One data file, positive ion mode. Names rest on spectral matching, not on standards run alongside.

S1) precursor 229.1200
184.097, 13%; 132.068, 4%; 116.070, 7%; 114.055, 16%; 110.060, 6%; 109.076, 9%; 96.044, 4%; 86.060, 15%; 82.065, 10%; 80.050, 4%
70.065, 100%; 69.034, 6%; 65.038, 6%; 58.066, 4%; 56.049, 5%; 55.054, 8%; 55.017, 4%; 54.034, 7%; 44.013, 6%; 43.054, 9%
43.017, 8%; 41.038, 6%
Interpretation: C10H17N2O4+; most likely C10H16N2O4 as [M+H]+. No structure assigned. Likely class: Carboxylic acids and derivatives. Retention 8.6 min.
Peak formulas, by exact mass: 184.097 C9H14NO3+ loss of CH3NO | 116.070 C5H10NO2+ | 114.055 C5H8NO2+ | 110.060 C6H8NO+ | 109.076 C6H9N2+ | 86.060 C4H8NO+ | 82.065 C5H8N+ | 80.050 C5H6N+ | 70.065 C4H8N+ | 69.034 C4H5O+ | 65.038 C5H5+ | 58.066 C3H8N+ | 56.049 C3H6N+ | 55.054 C4H7+ | 55.017 C3H3O+ | 54.034 C3H4N+ | 44.013 CH2NO+ | 43.054 C3H7+ | 43.017 C2H3O+ | 41.038 C3H5+
Structure candidates for C10H16N2O4 [M+H]+, most likely first: NC(=O)CCCC(=O)N1CCCC1C(=O)O (in silico) (0.19) | CC(CC(N)=O)C(=O)OC(=O)C1CCCN1 (0.04) | CC(CC(N)=O)C(=O)N1CCCC1C(=O)O (0.03) | other (0.74)

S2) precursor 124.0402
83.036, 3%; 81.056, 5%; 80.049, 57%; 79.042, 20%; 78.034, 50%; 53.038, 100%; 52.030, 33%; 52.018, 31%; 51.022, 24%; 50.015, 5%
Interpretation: Level 2: nicotinic acid | C6H5NO2 | [M+H]+ | O=C(O)c1cccnc1 Could also be Isonicotinic acid (O=C(O)c1ccncc1). Retention 8.4 min.
Peak formulas, by exact mass: 80.049 C5H6N+ loss of CO2 | 79.042 C5H5N+• | 78.034 C5H4N+ loss of CH2O2 | 53.038 C4H5+ loss of C2HNO2 | 52.018 C3H2N+ loss of C3H4O2 | 51.022 C4H3+ loss of C2H3NO2

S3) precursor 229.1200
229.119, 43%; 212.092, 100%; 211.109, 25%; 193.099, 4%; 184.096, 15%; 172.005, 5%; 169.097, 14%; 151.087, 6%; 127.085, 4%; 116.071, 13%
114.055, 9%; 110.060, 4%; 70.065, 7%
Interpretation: C10H17N2O4+; most likely C10H16N2O4 as [M+H]+. No structure assigned. Likely class: Carboxylic acids and derivatives. Retention 8.6 min.
Peak formulas, by exact mass: 229.119 precursor | 212.092 C10H14NO4+ loss of NH3 | 184.096 C9H14NO3+ loss of CH3NO | 169.097 C8H13N2O2+ loss of C2H4O2 | 151.087 C8H11N2O+ loss of C2H6O3 | 116.071 C5H10NO2+ | 114.055 C5H8NO2+ | 110.060 C6H8NO+ | 70.065 C4H8N+

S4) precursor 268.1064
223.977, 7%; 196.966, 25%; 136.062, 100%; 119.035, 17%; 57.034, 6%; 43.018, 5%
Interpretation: [M+H]+ of C10H13N5O4. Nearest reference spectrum Adenosine, Nc1ncnc2c1ncn2C1OC(CO)C(O)C1O; the fit is partial, so an isomer is as likely. Class: Nucleosides, nucleotides, and analogues > Purine nucleosides. Retention 8.7 min.
Peak formulas, by exact mass: 136.062 C5H6N5+ | 119.035 C5H3N4+ | 57.034 C3H5O+

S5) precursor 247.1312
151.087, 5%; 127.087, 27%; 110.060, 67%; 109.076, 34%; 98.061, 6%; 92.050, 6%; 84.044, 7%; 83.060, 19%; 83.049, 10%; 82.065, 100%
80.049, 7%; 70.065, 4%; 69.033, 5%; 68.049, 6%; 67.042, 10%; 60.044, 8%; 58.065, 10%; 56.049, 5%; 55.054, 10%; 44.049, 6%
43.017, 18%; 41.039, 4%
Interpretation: C10H19N2O5+; most likely C10H18N2O5 as [M+H]+. No structure assigned. Retention 8.2 min.
Peak formulas, by exact mass: 151.087 C8H11N2O+ loss of C2H8O4 | 127.087 C6H11N2O+ | 110.060 C6H8NO+ | 109.076 C6H9N2+ | 92.050 C6H6N+ | 84.044 C4H6NO+ | 83.060 C4H7N2+ | 83.049 C5H7O+ | 82.065 C5H8N+ | 80.049 C5H6N+ | 70.065 C4H8N+ | 69.033 C4H5O+ | 68.049 C4H6N+ | 60.044 C2H6NO+ | 58.065 C3H8N+ | 56.049 C3H6N+ | 55.054 C4H7+ | 44.049 C2H6N+ | 43.017 C2H3O+ | 41.039 C3H5+
Structure candidates for C10H18N2O5 [M+H]+, most likely first: 2,4-diacetamido-2,4,6-trideoxy-altrose, CC(=O)NC1C(C)OC(O)C(NC(C)=O)C1O (0.47) | CC(=O)NC1C(O)OC(C)C(O)C1NC(C)=O (0.06) | CC(=O)NC(C(O)O)C1OC(C)C1NC(C)=O (0.05) | other (0.42)

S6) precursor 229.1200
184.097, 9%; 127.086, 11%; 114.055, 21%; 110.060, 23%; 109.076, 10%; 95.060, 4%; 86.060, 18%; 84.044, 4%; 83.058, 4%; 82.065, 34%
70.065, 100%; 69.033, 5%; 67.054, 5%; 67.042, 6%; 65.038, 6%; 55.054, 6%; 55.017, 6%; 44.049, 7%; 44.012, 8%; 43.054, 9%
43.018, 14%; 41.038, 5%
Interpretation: C10H17N2O4+; most likely C10H16N2O4 as [M+H]+. No structure assigned. Likely class: Carboxylic acids and derivatives. Retention 8.1 min.
Peak formulas, by exact mass: 184.097 C9H14NO3+ loss of CH3NO | 127.086 C6H11N2O+ | 114.055 C5H8NO2+ | 110.060 C6H8NO+ | 109.076 C6H9N2+ | 95.060 C5H7N2+ | 86.060 C4H8NO+ | 84.044 C4H6NO+ | 82.065 C5H8N+ | 70.065 C4H8N+ | 69.033 C4H5O+ | 67.054 C5H7+ | 65.038 C5H5+ | 55.054 C4H7+ | 55.017 C3H3O+ | 44.049 C2H6N+ | 44.012 CH2NO+ | 43.054 C3H7+ | 43.018 C2H3O+ | 41.038 C3H5+
Structure candidates for C10H16N2O4 [M+H]+, most likely first: NC(=O)CCCC(=O)N1CCCC1C(=O)O (in silico) (0.19) | CC(CC(N)=O)C(=O)OC(=O)C1CCCN1 (0.04) | CC(CC(N)=O)C(=O)N1CCCC1C(=O)O (0.03) | other (0.74)

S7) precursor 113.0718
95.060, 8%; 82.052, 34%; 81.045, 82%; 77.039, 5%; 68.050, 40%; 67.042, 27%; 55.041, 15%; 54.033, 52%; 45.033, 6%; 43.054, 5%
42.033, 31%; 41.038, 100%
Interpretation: C5H9N2O+; most likely C5H8N2O as [M+H]+. No structure assigned. Likely class: Azoles. Retention 8.3 min.
Peak formulas, by exact mass: 95.060 C5H7N2+ loss of H2O | 81.045 C4H5N2+ loss of CH4O | 68.050 C4H6N+ loss of CH3NO | 54.033 C3H4N+ loss of C2H5NO | 45.033 C2H5O+ loss of C3H4N2 | 43.054 C3H7+ loss of C2H2N2O | 42.033 C2H4N+ loss of C3H5NO | 41.038 C3H5+ loss of C2H4N2O
Structure candidates for C5H8N2O [M+H]+, most likely first: 1,2-dihydropyrazin-2-ylmethanol, OCC1C=NC=CN1 (0.07) | OCCC1=NCN=C1 (in silico) (0.06) | 1,4-dihydropyrimidin-4-ylmethanol, OCC1C=CNC=N1 (0.04) | other (0.83)

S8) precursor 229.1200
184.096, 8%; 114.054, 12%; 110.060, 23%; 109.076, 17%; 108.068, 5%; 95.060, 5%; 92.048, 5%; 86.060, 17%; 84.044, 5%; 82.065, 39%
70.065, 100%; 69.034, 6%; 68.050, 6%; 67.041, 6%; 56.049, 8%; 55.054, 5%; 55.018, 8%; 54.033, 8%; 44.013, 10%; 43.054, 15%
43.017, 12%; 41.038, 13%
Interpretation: C10H17N2O4+; most likely C10H16N2O4 as [M+H]+. No structure assigned. Likely class: Carboxylic acids and derivatives. Retention 8.1 min.
Peak formulas, by exact mass: 184.096 C9H14NO3+ loss of CH3NO | 114.054 C5H8NO2+ | 110.060 C6H8NO+ | 109.076 C6H9N2+ | 95.060 C5H7N2+ | 86.060 C4H8NO+ | 84.044 C4H6NO+ | 82.065 C5H8N+ | 70.065 C4H8N+ | 69.034 C4H5O+ | 56.049 C3H6N+ | 55.054 C4H7+ | 55.018 C3H3O+ | 54.033 C3H4N+ | 44.013 CH2NO+ | 43.054 C3H7+ | 43.017 C2H3O+ | 41.038 C3H5+
Structure candidates for C10H16N2O4 [M+H]+, most likely first: NC(=O)CCCC(=O)N1CCCC1C(=O)O (in silico) (0.19) | CC(CC(N)=O)C(=O)OC(=O)C1CCCN1 (0.04) | CC(CC(N)=O)C(=O)N1CCCC1C(=O)O (0.03) | other (0.74)

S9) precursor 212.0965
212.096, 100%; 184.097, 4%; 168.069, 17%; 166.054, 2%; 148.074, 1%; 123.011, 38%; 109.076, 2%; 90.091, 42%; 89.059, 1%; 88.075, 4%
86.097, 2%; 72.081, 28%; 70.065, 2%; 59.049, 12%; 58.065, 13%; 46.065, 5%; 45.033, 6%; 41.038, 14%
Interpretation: The ion is C7H18NO4S+. Likely class: Organic sulfonic acids and derivatives. Retention 8.5 min.
Peak formulas, by exact mass: 212.096 precursor | 168.069 C5H14NO3S+ loss of C2H4O | 123.011 C3H7O3S+ loss of C4H11NO | 90.091 C4H12NO+ | 88.075 C4H10NO+ | 72.081 C4H10N+ | 70.065 C4H8N+ | 59.049 C3H7O+ | 58.065 C3H8N+ | 46.065 C2H8N+ | 45.033 C2H5O+ | 41.038 C3H5+
Structure candidates for C7H17NO4S [M+H]+, most likely first: C[N+](C)(CCO)CCCS(=O)(=O)[O-] (0.30) | other (0.70)

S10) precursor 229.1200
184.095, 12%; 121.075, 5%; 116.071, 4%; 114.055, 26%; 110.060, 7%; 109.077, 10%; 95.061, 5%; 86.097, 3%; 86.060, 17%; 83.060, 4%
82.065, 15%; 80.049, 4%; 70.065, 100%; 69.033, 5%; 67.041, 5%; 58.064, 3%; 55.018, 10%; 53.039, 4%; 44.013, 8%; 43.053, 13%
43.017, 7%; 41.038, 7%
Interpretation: C10H17N2O4+; most likely C10H16N2O4 as [M+H]+. No structure assigned. Likely class: Carboxylic acids and derivatives. Retention 8.6 min.
Peak formulas, by exact mass: 121.075 C7H9N2+ | 114.055 C5H8NO2+ | 110.060 C6H8NO+ | 95.061 C5H7N2+ | 86.060 C4H8NO+ | 82.065 C5H8N+ | 80.049 C5H6N+ | 70.065 C4H8N+ | 69.033 C4H5O+ | 55.018 C3H3O+ | 44.013 CH2NO+ | 43.053 C3H7+ | 43.017 C2H3O+ | 41.038 C3H5+
Structure candidates for C10H16N2O4 [M+H]+, most likely first: NC(=O)CCCC(=O)N1CCCC1C(=O)O (in silico) (0.19) | CC(CC(N)=O)C(=O)OC(=O)C1CCCN1 (0.04) | CC(CC(N)=O)C(=O)N1CCCC1C(=O)O (0.03) | other (0.74)

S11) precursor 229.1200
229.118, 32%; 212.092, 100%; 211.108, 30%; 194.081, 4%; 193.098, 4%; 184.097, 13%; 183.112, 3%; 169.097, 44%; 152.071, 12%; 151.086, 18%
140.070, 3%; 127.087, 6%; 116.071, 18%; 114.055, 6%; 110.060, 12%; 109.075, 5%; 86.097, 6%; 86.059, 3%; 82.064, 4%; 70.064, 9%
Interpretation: C10H17N2O4+; most likely C10H16N2O4 as [M+H]+. No structure assigned. Likely class: Carboxylic acids and derivatives. Retention 8.1 min.
Peak formulas, by exact mass: 229.118 precursor | 212.092 C10H14NO4+ loss of NH3 | 211.108 C10H15N2O3+ loss of H2O | 194.081 C10H12NO3+ loss of H2O + NH3 | 193.098 C10H13N2O2+ loss of 2 H2O | 184.097 C9H14NO3+ loss of CH3NO | 169.097 C8H13N2O2+ loss of C2H4O2 | 151.086 C8H11N2O+ loss of C2H6O3 | 127.087 C6H11N2O+ | 116.071 C5H10NO2+ | 114.055 C5H8NO2+ | 110.060 C6H8NO+ | 109.075 C6H9N2+ | 86.097 C5H12N+ | 70.064 C4H8N+

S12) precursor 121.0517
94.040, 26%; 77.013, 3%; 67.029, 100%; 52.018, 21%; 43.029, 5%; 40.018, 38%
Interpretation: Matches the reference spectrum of Purine. Formula C5H4N4, ion [M+H]+, structure c1ncc2nc[nH]c2n1. No standard was run, so an isomer is possible. Compound class: Organoheterocyclic compounds / Imidazopyrimidines. Retention 8.2 min.
Peak formulas, by exact mass: 94.040 C4H4N3+ loss of HCN | 67.029 C3H3N2+ loss of C2H2N2 | 52.018 C3H2N+ loss of C2H3N3 | 40.018 C2H2N+ loss of C3H3N3

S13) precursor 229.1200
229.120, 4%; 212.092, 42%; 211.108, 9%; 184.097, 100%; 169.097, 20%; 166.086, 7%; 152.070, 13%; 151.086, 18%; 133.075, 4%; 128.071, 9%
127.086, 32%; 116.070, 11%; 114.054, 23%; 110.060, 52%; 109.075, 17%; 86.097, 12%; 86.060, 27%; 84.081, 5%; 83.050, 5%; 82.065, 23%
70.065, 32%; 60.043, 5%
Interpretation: C10H17N2O4+; most likely C10H16N2O4 as [M+H]+. No structure assigned. Retention 8.1 min.
Peak formulas, by exact mass: 229.120 precursor | 212.092 C10H14NO4+ loss of NH3 | 211.108 C10H15N2O3+ loss of H2O | 184.097 C9H14NO3+ loss of CH3NO | 169.097 C8H13N2O2+ loss of C2H4O2 | 166.086 C9H12NO2+ loss of CH5NO2 | 152.070 C8H10NO2+ loss of C2H7NO2 | 151.086 C8H11N2O+ loss of C2H6O3 | 133.075 C8H9N2+ loss of C2H8O4 | 128.071 C6H10NO2+ | 127.086 C6H11N2O+ | 116.070 C5H10NO2+ | 114.054 C5H8NO2+ | 110.060 C6H8NO+ | 109.075 C6H9N2+ | 86.097 C5H12N+ | 86.060 C4H8NO+ | 84.081 C5H10N+ | 82.065 C5H8N+ | 70.065 C4H8N+ | 60.043 C2H6NO+
Structure candidates for C10H16N2O4 [M+H]+, most likely first: NC(=O)CCCC(=O)N1CCCC1C(=O)O (in silico) (0.21) | CC(CC(N)=O)C(=O)N1CCCC1C(=O)O (0.05) | other (0.74)

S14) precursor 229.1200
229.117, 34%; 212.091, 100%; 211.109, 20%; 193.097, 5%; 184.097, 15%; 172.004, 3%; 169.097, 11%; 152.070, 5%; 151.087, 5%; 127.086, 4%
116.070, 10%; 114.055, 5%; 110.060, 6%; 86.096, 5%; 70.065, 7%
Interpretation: C10H17N2O4+; most likely C10H16N2O4 as [M+H]+. No structure assigned. Retention 8.6 min.
Peak formulas, by exact mass: 229.117 precursor | 212.091 C10H14NO4+ loss of NH3 | 193.097 C10H13N2O2+ loss of 2 H2O | 184.097 C9H14NO3+ loss of CH3NO | 169.097 C8H13N2O2+ loss of C2H4O2 | 152.070 C8H10NO2+ loss of C2H7NO2 | 151.087 C8H11N2O+ loss of C2H6O3 | 116.070 C5H10NO2+ | 114.055 C5H8NO2+ | 110.060 C6H8NO+ | 86.096 C5H12N+ | 70.065 C4H8N+

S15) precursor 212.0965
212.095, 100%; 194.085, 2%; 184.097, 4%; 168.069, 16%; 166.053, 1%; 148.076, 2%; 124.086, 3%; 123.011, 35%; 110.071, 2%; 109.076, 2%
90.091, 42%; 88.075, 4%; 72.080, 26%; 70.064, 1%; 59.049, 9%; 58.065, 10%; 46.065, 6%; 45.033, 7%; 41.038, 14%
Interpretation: The ion is C7H18NO4S+. Retention 8.5 min.
Peak formulas, by exact mass: 212.095 precursor | 168.069 C5H14NO3S+ loss of C2H4O | 123.011 C3H7O3S+ loss of C4H11NO | 90.091 C4H12NO+ | 88.075 C4H10NO+ | 72.080 C4H10N+ | 59.049 C3H7O+ | 58.065 C3H8N+ | 46.065 C2H8N+ | 45.033 C2H5O+ | 41.038 C3H5+
Structure candidates for C7H17NO4S [M+H]+, most likely first: C[N+](C)(CCO)CCCS(=O)(=O)[O-] (0.30) | other (0.70)

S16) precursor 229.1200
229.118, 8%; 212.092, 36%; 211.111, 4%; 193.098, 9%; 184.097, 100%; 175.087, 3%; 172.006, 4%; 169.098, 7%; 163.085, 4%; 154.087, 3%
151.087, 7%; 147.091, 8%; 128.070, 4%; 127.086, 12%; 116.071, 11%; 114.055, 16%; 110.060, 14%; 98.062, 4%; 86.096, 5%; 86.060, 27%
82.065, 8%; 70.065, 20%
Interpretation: C10H17N2O4+; most likely C10H16N2O4 as [M+H]+. No structure assigned. Retention 8.6 min.
Peak formulas, by exact mass: 229.118 precursor | 212.092 C10H14NO4+ loss of NH3 | 193.098 C10H13N2O2+ loss of 2 H2O | 184.097 C9H14NO3+ loss of CH3NO | 151.087 C8H11N2O+ loss of C2H6O3 | 147.091 C9H11N2+ loss of CH6O4 | 128.070 C6H10NO2+ | 127.086 C6H11N2O+ | 116.071 C5H10NO2+ | 114.055 C5H8NO2+ | 110.060 C6H8NO+ | 86.096 C5H12N+ | 86.060 C4H8NO+ | 82.065 C5H8N+ | 70.065 C4H8N+
Structure candidates for C10H16N2O4 [M+H]+, most likely first: NC(=O)CCCC(=O)N1CCCC1C(=O)O (in silico) (0.19) | CC(CC(N)=O)C(=O)N1CCCC1C(=O)O (0.07) | other (0.74)

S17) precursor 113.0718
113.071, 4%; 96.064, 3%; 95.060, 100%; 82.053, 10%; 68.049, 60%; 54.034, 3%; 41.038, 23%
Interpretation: C5H9N2O+; most likely C5H8N2O as [M+H]+. No structure assigned. Likely class: Azoles. Retention 8.3 min.
Peak formulas, by exact mass: 113.071 precursor | 95.060 C5H7N2+ loss of H2O | 68.049 C4H6N+ loss of CH3NO | 41.038 C3H5+ loss of C2H4N2O
Structure candidates for C5H8N2O [M+H]+, most likely first: OCCc1c[nH]cn1 (0.25) | other (0.75)

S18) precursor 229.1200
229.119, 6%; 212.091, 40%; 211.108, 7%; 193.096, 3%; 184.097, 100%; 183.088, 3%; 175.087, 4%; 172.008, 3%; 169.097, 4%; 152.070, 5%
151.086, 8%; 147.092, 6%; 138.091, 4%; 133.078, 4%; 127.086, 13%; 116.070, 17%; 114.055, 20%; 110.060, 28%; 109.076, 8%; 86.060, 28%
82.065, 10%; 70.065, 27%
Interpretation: C10H17N2O4+; most likely C10H16N2O4 as [M+H]+. No structure assigned. Likely class: Carboxylic acids and derivatives. Retention 8.6 min.
Peak formulas, by exact mass: 229.119 precursor | 212.091 C10H14NO4+ loss of NH3 | 211.108 C10H15N2O3+ loss of H2O | 184.097 C9H14NO3+ loss of CH3NO | 152.070 C8H10NO2+ loss of C2H7NO2 | 151.086 C8H11N2O+ loss of C2H6O3 | 147.092 C9H11N2+ loss of CH6O4 | 127.086 C6H11N2O+ | 116.070 C5H10NO2+ | 114.055 C5H8NO2+ | 110.060 C6H8NO+ | 109.076 C6H9N2+ | 86.060 C4H8NO+ | 82.065 C5H8N+ | 70.065 C4H8N+
Structure candidates for C10H16N2O4 [M+H]+, most likely first: NC(=O)CCCC(=O)N1CCCC1C(=O)O (in silico) (0.21) | CC(CC(N)=O)C(=O)N1CCCC1C(=O)O (0.05) | other (0.74)

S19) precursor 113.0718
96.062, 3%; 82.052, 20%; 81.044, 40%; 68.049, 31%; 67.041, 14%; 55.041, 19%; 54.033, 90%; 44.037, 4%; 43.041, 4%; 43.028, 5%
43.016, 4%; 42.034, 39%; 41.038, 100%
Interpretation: C5H9N2O+; most likely C5H8N2O as [M+H]+. No structure assigned. Likely class: Azoles. Retention 8.3 min.
Peak formulas, by exact mass: 81.044 C4H5N2+ loss of CH4O | 68.049 C4H6N+ loss of CH3NO | 54.033 C3H4N+ loss of C2H5NO | 42.034 C2H4N+ loss of C3H5NO | 41.038 C3H5+ loss of C2H4N2O
Structure candidates for C5H8N2O [M+H]+, most likely first: 1,2-dihydropyrazin-2-ylmethanol, OCC1C=NC=CN1 (0.07) | OCCC1=NCN=C1 (in silico) (0.06) | 1,4-dihydropyrimidin-4-ylmethanol, OCC1C=CNC=N1 (0.04) | other (0.83)

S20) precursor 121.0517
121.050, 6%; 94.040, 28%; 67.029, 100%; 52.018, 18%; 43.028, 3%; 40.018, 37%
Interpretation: Purine, C5H4N4, [M+H]+, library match (level 2). SMILES c1ncnc2[nH]cnc12. Belongs to Organoheterocyclic compounds / Imidazopyrimidines. Retention 8.2 min.
Peak formulas, by exact mass: 121.050 precursor | 94.040 C4H4N3+ loss of HCN | 67.029 C3H3N2+ loss of C2H2N2 | 52.018 C3H2N+ loss of C2H3N3 | 40.018 C2H2N+ loss of C3H3N3

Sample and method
Organism or sample type: Mus musculus
Acquired on: Agilent 6545 series quadrupole
Mouse group: B
Material: feces
Time: day 5
Strain: C57BL/6
Dataset: Microbe-metabolite associations linked to the rebounding murine gut microbiome post-colonization with vancomycin resistant Enterococcus faecium
